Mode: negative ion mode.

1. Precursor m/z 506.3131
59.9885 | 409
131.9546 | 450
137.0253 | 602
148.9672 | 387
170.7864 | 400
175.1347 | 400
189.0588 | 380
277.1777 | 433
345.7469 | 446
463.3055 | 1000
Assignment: Unassigned. Collision energy 27.5.

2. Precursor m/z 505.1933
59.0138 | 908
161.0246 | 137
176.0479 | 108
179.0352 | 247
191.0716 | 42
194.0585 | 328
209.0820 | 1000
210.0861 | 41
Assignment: Composition C22H33O13-; not identified further. Collision energy 27.5.
Peaks:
  59.0138 C2H3O2-
  161.0246 C9H5O3-
  176.0479 C10H8O3-•
  179.0352 C9H7O4-
  191.0716 C11H11O3-
  194.0585 C10H10O4-•
  209.0820 C11H13O4-

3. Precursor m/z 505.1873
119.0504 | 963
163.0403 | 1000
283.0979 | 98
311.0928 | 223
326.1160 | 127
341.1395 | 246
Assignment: Composition C29H29O8-; not identified further. Collision energy 27.5.
Peaks:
  119.0504 C8H7O-
  163.0403 C9H7O3-
  283.0979 C17H15O4-
  311.0928 C18H15O5- (loss of C11H14O3)
  326.1160 C19H18O5-•
  341.1395 C20H21O5- (loss of C9H8O3)

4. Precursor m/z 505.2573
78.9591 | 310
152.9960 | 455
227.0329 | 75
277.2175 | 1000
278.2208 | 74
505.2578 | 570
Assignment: [M-H]- of LPG 18:3, C24H43O9P (rule-based lipid annotation). Collision energy 27.5.
Peaks:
  78.9591 O3P-
  152.9960 C3H6O5P-
  227.0329 C6H12O7P-
  277.2175 C18H29O2-
  505.2578 C24H42O9P- (precursor)

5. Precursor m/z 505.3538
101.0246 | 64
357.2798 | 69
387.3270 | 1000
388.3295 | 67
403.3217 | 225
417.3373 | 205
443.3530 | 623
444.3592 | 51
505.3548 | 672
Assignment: Likely formula C30H50O6 ([M-H]-, ion C30H49O6-). Collision energy 27.5.
Peaks:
  101.0246 C4H5O3-
  357.2798 C24H37O2- (loss of C6H12O4)
  387.3270 C26H43O2- (loss of C4H6O4)
  403.3217 C26H43O3- (loss of C4H6O3)
  417.3373 C27H45O3- (loss of C3H4O3)
  443.3530 C29H47O3- (loss of CH2O3)
  505.3548 C30H49O6- (precursor)

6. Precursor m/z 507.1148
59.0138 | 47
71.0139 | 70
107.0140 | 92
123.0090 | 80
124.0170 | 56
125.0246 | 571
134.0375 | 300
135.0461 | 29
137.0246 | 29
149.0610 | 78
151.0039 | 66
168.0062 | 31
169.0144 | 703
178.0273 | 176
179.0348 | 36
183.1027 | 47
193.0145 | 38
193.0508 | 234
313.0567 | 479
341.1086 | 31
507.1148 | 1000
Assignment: Composition C23H23O13-; not identified further. Collision energy 27.5.
Peaks:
  59.0138 C2H3O2-
  71.0139 C3H3O2-
  125.0246 C6H5O3-
  134.0375 C8H6O2-•
  135.0461 C8H7O2-
  137.0246 C7H5O3-
  149.0610 C9H9O2-
  169.0144 C7H5O5-
  178.0273 C9H6O4-•
  179.0348 C9H7O4-
  183.1027 C10H15O3-
  193.0145 C9H5O5-
  193.0508 C10H9O4-
  313.0567 C13H13O9- (loss of C10H10O4)
  507.1148 C23H23O13- (precursor)

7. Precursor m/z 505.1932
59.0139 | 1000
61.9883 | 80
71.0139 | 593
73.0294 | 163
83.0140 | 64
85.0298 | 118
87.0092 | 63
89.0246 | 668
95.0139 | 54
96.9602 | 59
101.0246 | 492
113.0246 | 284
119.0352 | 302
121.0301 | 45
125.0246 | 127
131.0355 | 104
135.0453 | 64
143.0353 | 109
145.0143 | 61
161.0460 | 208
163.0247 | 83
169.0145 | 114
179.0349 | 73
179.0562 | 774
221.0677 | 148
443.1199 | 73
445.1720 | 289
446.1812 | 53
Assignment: Composition C22H33O13-; not identified further. Likely class: Organooxygen compounds. Collision energy 27.5.
Peaks:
  59.0139 C2H3O2-
  71.0139 C3H3O2-
  73.0294 C3H5O2-
  83.0140 C4H3O2-
  85.0298 C4H5O2-
  87.0092 C3H3O3-
  89.0246 C3H5O3-
  95.0139 C5H3O2-
  101.0246 C4H5O3-
  113.0246 C5H5O3-
  119.0352 C4H7O4-
  121.0301 C7H5O2-
  125.0246 C6H5O3-
  131.0355 C5H7O4-
  135.0453 C8H7O2-
  143.0353 C6H7O4-
  145.0143 C5H5O5-
  161.0460 C6H9O5-
  163.0247 C5H7O6-
  169.0145 C7H5O5-
  179.0349 C9H7O4-
  179.0562 C6H11O6-
  221.0677 C8H13O7-
  443.1199 C19H23O12- (loss of C3H10O)
  445.1720 C20H29O11- (loss of C2H4O2)

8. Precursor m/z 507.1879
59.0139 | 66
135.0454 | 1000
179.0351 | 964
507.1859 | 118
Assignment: Likely formula C25H32O11 ([M-H]-, ion C25H31O11-). Collision energy 27.5.
Possible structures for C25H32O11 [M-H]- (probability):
  CC(C)(O)C1CC=C(C(=O)OCC2OC(Oc3ccc(C=CC(=O)O)cc3O)C(O)C(O)C2O)CC1 (in silico), p=0.07
  C=CC(C)(O)CCC=C(C)C(=O)OCC1OC(Oc2ccc(C=CC(=O)O)cc2O)C(O)C(O)C1O (in silico), p=0.03
  CC(C)(O)C1CC=C(C(=O)OCC2OC(Oc3cc(C=CC(=O)O)ccc3O)C(O)C(O)C2O)CC1 (in silico), p=0.03
  none of these, p=0.87
Peaks:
  59.0139 C2H3O2-
  135.0454 C8H7O2-
  179.0351 C9H7O4-
  507.1859 C25H31O11- (precursor)

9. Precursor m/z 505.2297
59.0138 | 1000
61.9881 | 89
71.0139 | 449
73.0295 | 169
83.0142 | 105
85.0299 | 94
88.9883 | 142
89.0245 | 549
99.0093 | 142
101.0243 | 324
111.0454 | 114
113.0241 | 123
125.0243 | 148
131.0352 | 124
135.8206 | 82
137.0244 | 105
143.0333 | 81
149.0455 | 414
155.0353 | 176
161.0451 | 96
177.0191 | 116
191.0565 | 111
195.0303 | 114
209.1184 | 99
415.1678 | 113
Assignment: Composition C23H37O12-; not identified further. Collision energy 27.5.
Peaks:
  59.0138 C2H3O2-
  71.0139 C3H3O2-
  73.0295 C3H5O2-
  83.0142 C4H3O2-
  85.0299 C4H5O2-
  88.9883 C2HO4-
  89.0245 C3H5O3-
  99.0093 C4H3O3-
  101.0243 C4H5O3-
  111.0454 C6H7O2-
  113.0241 C5H5O3-
  125.0243 C6H5O3-
  131.0352 C5H7O4-
  137.0244 C7H5O3-
  149.0455 C5H9O5-
  155.0353 C7H7O4-
  161.0451 C6H9O5-
  177.0191 C9H5O4-
  191.0565 C7H11O6-
  195.0303 C9H7O5-
  209.1184 C12H17O3-

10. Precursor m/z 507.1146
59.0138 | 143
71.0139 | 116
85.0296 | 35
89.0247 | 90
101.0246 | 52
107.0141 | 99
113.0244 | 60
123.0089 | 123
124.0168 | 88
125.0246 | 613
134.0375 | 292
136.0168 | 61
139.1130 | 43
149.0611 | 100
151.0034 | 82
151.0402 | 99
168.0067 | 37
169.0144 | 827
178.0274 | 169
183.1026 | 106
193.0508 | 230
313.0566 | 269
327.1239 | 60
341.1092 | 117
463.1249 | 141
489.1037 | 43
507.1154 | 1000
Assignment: Composition C23H23O13-; not identified further. Collision energy 27.5.
Peaks:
  59.0138 C2H3O2-
  71.0139 C3H3O2-
  85.0296 C4H5O2-
  89.0247 C3H5O3-
  101.0246 C4H5O3-
  113.0244 C5H5O3-
  124.0168 C6H4O3-•
  125.0246 C6H5O3-
  134.0375 C8H6O2-•
  139.1130 C9H15O-
  149.0611 C9H9O2-
  151.0402 C8H7O3-
  169.0144 C7H5O5-
  178.0274 C9H6O4-•
  183.1026 C10H15O3-
  193.0508 C10H9O4-
  313.0566 C13H13O9- (loss of C10H10O4)
  327.1239 C19H19O5- (loss of C4H4O8)
  463.1249 C22H23O11- (loss of CO2)
  489.1037 C23H21O12- (loss of H2O)
  507.1154 C23H23O13- (precursor)

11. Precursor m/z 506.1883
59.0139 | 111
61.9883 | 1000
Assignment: The ion is best explained as C21H32NO13-. Collision energy 27.5.
Peaks:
  59.0139 C2H3O2-

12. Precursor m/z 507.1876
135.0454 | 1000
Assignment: Likely formula C25H32O11 ([M-H]-, ion C25H31O11-). Collision energy 27.5.
Possible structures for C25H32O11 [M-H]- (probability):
  CC(C)(O)C1CC=C(C(=O)OCC2OC(Oc3ccc(C=CC(=O)O)cc3O)C(O)C(O)C2O)CC1 (in silico), p=0.07
  C=CC(C)(O)CCC=C(C)C(=O)OCC1OC(Oc2ccc(C=CC(=O)O)cc2O)C(O)C(O)C1O (in silico), p=0.03
  CC(C)(O)C1CC=C(C(=O)OCC2OC(Oc3cc(C=CC(=O)O)ccc3O)C(O)C(O)C2O)CC1 (in silico), p=0.03
  none of these, p=0.87
Peaks:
  135.0454 C8H7O2-

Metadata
Source given for the study: Stachyurus yunnanensis
MS platform: Q Exactive
Title: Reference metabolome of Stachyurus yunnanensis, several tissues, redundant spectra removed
